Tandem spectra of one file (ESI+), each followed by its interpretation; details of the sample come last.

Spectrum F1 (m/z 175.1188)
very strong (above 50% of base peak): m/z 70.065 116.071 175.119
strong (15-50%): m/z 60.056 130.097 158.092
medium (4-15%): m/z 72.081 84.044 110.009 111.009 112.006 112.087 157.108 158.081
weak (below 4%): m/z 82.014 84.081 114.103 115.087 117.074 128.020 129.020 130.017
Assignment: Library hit: Arginine; C6H14N4O2; [M+H]+; N=C(N)NCCCC(N)C(=O)O. Compound class: Organic acids and derivatives / Carboxylic acids and derivatives. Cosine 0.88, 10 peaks. It comes off at 74 s.
Peak formulas, by exact mass: 70.065: C4H8N+; 72.081: C4H10N+; 112.087: C5H10N3+; 114.103: C5H12N3+; 115.087: C5H11N2O+; 116.071: C5H10NO2+ (piece *CCCC(N)C(=O)O); 130.097: C5H12N3O+; 157.108: C6H13N4O+; 158.092: C6H12N3O2+; 175.119: precursor

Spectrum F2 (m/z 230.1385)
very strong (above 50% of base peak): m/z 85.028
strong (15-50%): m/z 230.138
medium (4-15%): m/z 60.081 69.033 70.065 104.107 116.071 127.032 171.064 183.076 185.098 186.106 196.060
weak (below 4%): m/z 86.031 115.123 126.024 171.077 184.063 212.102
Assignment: Level 3: CAR 4:1 | C11H19NO4 | [M+H]+. It comes off at 80 s.
Peak formulas, by exact mass: 60.081: C3H10N+; 69.033: C4H5O+; 70.065: C4H8N+; 85.028: C4H5O2+; 104.107: C5H14NO+; 116.071: C5H10NO2+; 171.064: C8H11O4+; 230.138: precursor

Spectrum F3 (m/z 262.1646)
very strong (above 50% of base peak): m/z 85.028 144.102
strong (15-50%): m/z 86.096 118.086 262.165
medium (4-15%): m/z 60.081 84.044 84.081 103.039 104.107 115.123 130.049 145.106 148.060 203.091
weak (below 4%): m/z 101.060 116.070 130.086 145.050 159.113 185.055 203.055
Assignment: acylcarnitine; CAR 5:0;O; C12H23NO5; [M+H]+. The places of the oxygens and of any double bond are not determined. It comes off at 81 s.
Peak formulas, by exact mass: 60.081: C3H10N+; 84.044: C4H6NO+; 84.081: C5H10N+; 85.028: C4H5O2+; 86.096: C5H12N+; 103.039: C4H7O3+; 104.107: C5H14NO+; 118.086: C5H12NO2+; 130.049: C5H8NO3+; 144.102: C7H14NO2+; 148.060: C5H10NO4+; 203.091: C9H15O5+; 262.165: precursor

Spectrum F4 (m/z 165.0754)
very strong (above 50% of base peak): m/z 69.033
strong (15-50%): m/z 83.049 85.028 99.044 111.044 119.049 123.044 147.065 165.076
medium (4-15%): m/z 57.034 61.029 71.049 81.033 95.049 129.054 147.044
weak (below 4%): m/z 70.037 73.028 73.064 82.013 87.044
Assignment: C6H14O6, [M+H-H2O]+: Mannitol or an isomer (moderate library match). OCC(O)C(O)C(O)C(O)CO. Class: Organic oxygen compounds / Organooxygen compounds. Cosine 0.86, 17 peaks. It comes off at 96 s.
Peak formulas, by exact mass: 57.034: C3H5O+; 61.029: C2H5O2+; 69.033: C4H5O+; 71.049: C4H7O+; 73.028: C3H5O2+; 81.033: C5H5O+; 83.049: C5H7O+; 85.028: C4H5O2+; 87.044: C4H7O2+; 99.044: C5H7O2+; 111.044: C6H7O2+; 129.054: C6H9O3+; 147.065: C6H11O4+; 165.076: precursor

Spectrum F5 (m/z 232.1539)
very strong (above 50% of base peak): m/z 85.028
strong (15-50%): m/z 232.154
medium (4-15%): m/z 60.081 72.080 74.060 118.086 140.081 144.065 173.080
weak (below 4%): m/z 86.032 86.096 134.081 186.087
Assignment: acylcarnitine; CAR 4:0; C11H21NO4; [M+H]+. It comes off at 96 s.
Peak formulas, by exact mass: 60.081: C3H10N+; 72.080: C4H10N+; 74.060: C3H8NO+; 85.028: C4H5O2+; 118.086: C5H12NO2+; 144.065: C6H10NO3+; 173.080: C8H13O4+; 232.154: precursor

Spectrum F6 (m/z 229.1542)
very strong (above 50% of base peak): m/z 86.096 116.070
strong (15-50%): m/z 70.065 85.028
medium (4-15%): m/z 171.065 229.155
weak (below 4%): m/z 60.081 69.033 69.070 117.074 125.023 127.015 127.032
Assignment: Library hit: H-Ile-Pro-OH; C11H20N2O3; [M+H]+; CCC(C)C(N)C(=O)N1CCCC1C(=O)O. Regioisomers cannot be ruled out by MS2. Belongs to Carboxylic acids and derivatives. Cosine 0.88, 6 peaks. It comes off at 97 s.
Peak formulas, by exact mass: 69.070: C5H9+; 70.065: C4H8N+; 86.096: C5H12N+; 116.070: C5H10NO2+; 229.155: precursor

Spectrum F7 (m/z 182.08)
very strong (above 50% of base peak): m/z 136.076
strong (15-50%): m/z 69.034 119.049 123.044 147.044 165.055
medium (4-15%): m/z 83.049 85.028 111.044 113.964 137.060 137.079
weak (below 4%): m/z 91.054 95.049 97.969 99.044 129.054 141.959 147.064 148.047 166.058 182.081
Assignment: Formula C9H11NO3, ion [M+H]+. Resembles Tyrosine (NC(Cc1ccc(O)cc1)C(=O)O) but not peak for peak; possibly an isomer. (Carboxylic acids and derivatives). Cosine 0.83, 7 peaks. It comes off at 102 s.
Peak formulas, by exact mass: 91.054: C7H7+; 95.049: C6H7O+; 119.049: C8H7O+; 123.044: C7H7O2+; 136.076: C8H10NO+; 137.060: C8H9O2+; 147.044: C9H7O2+; 165.055: C9H9O3+; 182.081: precursor

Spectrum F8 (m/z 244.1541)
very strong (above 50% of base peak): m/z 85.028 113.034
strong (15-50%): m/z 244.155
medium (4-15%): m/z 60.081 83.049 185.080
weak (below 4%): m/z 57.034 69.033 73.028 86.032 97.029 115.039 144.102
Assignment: [M+H]+ of CAR 5:1, C12H21NO4 (rule-based lipid annotation). The chain is known only by its carbons and double bonds. It comes off at 103 s.
Peak formulas, by exact mass: 60.081: C3H10N+; 83.049: C5H7O+; 85.028: C4H5O2+; 185.080: C9H13O4+; 244.155: precursor

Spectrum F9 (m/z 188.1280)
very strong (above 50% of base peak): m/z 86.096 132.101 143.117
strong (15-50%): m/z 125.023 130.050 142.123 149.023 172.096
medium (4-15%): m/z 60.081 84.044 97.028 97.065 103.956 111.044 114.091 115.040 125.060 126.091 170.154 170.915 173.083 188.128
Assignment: C9H17NO3, [M+H]+, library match (level 2). SMILES C(=O)(O)C(CC(C)C)NC(=O)CC Stereochemistry is not determined. It comes off at 105 s.
Peak formulas, by exact mass: 60.081: C3H10N+; 84.044: C4H6NO+; 86.096: C5H12N+; 97.028: C5H5O2+; 97.065: C6H9O+; 111.044: C6H7O2+; 114.091: C6H12NO+; 115.040: C5H7O3+; 125.060: C7H9O2+; 126.091: C7H12NO+; 130.050: C5H8NO3+; 132.101: C6H14NO2+; 142.123: C8H16NO+; 172.096: C8H14NO3+; 188.128: precursor

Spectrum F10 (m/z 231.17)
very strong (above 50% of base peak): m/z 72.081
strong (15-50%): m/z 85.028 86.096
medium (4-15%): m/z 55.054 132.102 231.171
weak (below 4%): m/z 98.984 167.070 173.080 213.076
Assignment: Neutral formula C11H22N2O3 ([M+H]+); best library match ValylIsoleucine, SMILES CCC(C)C(NC(=O)C(N)C(C)C)C(=O)O. No standard was run, so an isomer is possible. (Organic acids and derivatives > Carboxylic acids and derivatives). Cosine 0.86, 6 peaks. It comes off at 110 s.
Peak formulas, by exact mass: 55.054: C4H7+; 72.081: C4H10N+; 86.096: C5H12N+; 132.102: C6H14NO2+; 231.171: precursor

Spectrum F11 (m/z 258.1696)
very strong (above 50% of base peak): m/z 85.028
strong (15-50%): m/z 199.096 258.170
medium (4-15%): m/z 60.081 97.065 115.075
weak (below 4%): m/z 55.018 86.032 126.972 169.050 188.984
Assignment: Level 3: CAR 6:1 | C13H23NO4 | [M+H]+. It comes off at 158 s.
Peak formulas, by exact mass: 60.081: C3H10N+; 85.028: C4H5O2+; 97.065: C6H9O+; 115.075: C6H11O2+; 199.096: C10H15O4+; 258.170: precursor

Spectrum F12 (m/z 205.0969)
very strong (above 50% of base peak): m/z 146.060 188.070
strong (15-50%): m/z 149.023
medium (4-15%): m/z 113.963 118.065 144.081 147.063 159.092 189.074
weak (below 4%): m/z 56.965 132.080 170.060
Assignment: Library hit: Tryptophan; C11H12N2O2; [M+H]+; NC(Cc1c[nH]c2ccccc12)C(=O)O. Ambiguous: O=C(O)CNCc1c[nH]c2ccccc12 fits too. (Organoheterocyclic compounds > Indoles and derivatives). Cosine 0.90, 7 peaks. It comes off at 176 s.
Peak formulas, by exact mass: 118.065: C8H8N+; 132.080: C9H10N+; 144.081: C10H10N+; 146.060: C9H8NO+; 159.092: C10H11N2+; 170.060: C11H8NO+; 188.070: C11H10NO2+

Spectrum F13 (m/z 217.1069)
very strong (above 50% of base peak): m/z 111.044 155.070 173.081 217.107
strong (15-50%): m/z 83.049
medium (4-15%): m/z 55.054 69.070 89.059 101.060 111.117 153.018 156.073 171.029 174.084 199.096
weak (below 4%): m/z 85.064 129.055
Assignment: Unknown. It comes off at 191 s.

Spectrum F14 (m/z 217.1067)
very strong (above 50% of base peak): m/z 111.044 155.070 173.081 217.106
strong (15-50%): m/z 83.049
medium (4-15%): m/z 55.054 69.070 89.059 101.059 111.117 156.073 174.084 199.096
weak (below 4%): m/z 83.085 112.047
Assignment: No confident match or formula. It comes off at 275 s.

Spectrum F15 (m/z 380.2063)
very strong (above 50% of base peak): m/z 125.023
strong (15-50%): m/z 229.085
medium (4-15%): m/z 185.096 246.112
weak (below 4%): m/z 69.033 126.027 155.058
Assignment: Not annotated. It comes off at 293 s.

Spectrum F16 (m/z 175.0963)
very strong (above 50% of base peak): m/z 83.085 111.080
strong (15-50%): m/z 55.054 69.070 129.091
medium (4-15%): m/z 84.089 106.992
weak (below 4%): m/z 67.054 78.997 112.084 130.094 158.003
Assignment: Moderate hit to Suberic acid, O=C(O)CCCCCCC(=O)O; C8H14O4 as [M+H]+. The formula is firmer than the structure. Belongs to Lipids and lipid-like molecules / Fatty Acyls. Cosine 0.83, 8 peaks. It comes off at 512 s.
Peak formulas, by exact mass: 55.054: C4H7+; 67.054: C5H7+; 69.070: C5H9+; 83.085: C6H11+; 111.080: C7H11O+; 129.091: C7H13O2+

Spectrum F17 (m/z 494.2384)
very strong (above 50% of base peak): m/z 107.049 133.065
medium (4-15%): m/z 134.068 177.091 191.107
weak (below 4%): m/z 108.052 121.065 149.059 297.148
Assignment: Neutral formula C25H32O9 ([M+NH4]+); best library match 1,7-bis(4-hydroxyphenyl)-5-[(2R,3R,4S,5S,6R)-3,4,5-trihydroxy-6-(hydroxymethyl)oxan-2-yl]oxyheptan-3-one, SMILES O1C(CO)C(O)C(O)C(O)C1OC(CCc1ccc(O)cc1)CC(=O)CCc1ccc(O)cc1. Regioisomers cannot be ruled out by MS2. Belongs to Phenylpropanoids and polyketides / Diarylheptanoids. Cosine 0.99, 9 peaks. It comes off at 565 s.
Peak formulas, by exact mass: 107.049: C7H7O+; 121.065: C8H9O+; 133.065: C9H9O+; 149.059: C9H9O2+; 177.091: C11H13O2+; 191.107: C12H15O2+; 297.148: C19H21O3+

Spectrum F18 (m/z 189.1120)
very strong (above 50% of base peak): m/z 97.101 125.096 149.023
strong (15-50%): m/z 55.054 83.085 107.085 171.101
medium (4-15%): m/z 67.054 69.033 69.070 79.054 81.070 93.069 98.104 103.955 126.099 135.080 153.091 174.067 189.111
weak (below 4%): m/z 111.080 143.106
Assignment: Putatively Azelaic acid (C9H16O4, [M+H]+): O=C(O)CCCCCCCC(=O)O In shorthand, FA 9:1;O2. (Lipids and lipid-like molecules / Fatty Acyls). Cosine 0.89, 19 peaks. It comes off at 567 s.
Peak formulas, by exact mass: 55.054: C4H7+; 67.054: C5H7+; 69.033: C4H5O+; 69.070: C5H9+; 79.054: C6H7+; 81.070: C6H9+; 83.085: C6H11+; 93.069: C7H9+; 97.101: C7H13+; 107.085: C8H11+; 111.080: C7H11O+; 125.096: C8H13O+; 135.080: C9H11O+; 143.106: C8H15O2+; 153.091: C9H13O2+; 171.101: C9H15O3+; 189.111: precursor

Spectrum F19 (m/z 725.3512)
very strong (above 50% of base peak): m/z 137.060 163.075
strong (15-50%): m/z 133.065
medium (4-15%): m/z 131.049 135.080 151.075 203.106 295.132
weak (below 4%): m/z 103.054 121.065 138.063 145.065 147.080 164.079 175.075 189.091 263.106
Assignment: [2M+H]+ of Secoisolariciresinol (C20H26O6); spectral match. COc1cc(CC(CO)C(CO)Cc2ccc(O)c(OC)c2)ccc1O. Class: Dibenzylbutane lignans. It comes off at 568 s.
Peak formulas, by exact mass: 103.054: C8H7+; 121.065: C8H9O+; 131.049: C9H7O+; 133.065: C9H9O+; 135.080: C9H11O+; 137.060: C8H9O2+ (piece *Cc1ccc(O)c(OC)c1); 145.065: C10H9O+; 147.080: C10H11O+; 151.075: C9H11O2+; 163.075: C10H11O2+; 175.075: C11H11O2+; 189.091: C12H13O2+; 203.106: C13H15O2+; 263.106: C18H15O2+; 295.132: C19H19O3+

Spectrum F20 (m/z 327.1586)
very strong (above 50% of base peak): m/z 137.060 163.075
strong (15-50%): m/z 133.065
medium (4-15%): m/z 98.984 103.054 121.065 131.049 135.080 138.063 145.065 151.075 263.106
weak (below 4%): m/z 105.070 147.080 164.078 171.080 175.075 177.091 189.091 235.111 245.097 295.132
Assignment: Level 2: Secoisolariciresinol | C20H26O6 | [M+H-2H2O]+ | COc1cc(CC(CO)C(CO)Cc2ccc(O)c(OC)c2)ccc1O. Class: Lignans, neolignans and related compounds > Dibenzylbutane lignans. It comes off at 577 s.
Peak formulas, by exact mass: 103.054: C8H7+; 105.070: C8H9+; 121.065: C8H9O+; 131.049: C9H7O+; 133.065: C9H9O+; 135.080: C9H11O+; 137.060: C8H9O2+ (piece *Cc1ccc(O)c(OC)c1); 145.065: C10H9O+; 147.080: C10H11O+; 151.075: C9H11O2+; 163.075: C10H11O2+; 171.080: C12H11O+; 175.075: C11H11O2+; 177.091: C11H13O2+; 189.091: C12H13O2+; 235.111: C17H15O+; 245.097: C18H13O+; 263.106: C18H15O2+; 295.132: C19H19O3+

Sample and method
Listed for the study as a whole: Bacteria, Fungi
Instrument: Q Exactive Plus
This injection: method: reverse phase LC-MS/MS, Q Exactive Plus; extract: ethanol swab extract; material: surface swab extract (ethanol) of wetted wood coupon
Project: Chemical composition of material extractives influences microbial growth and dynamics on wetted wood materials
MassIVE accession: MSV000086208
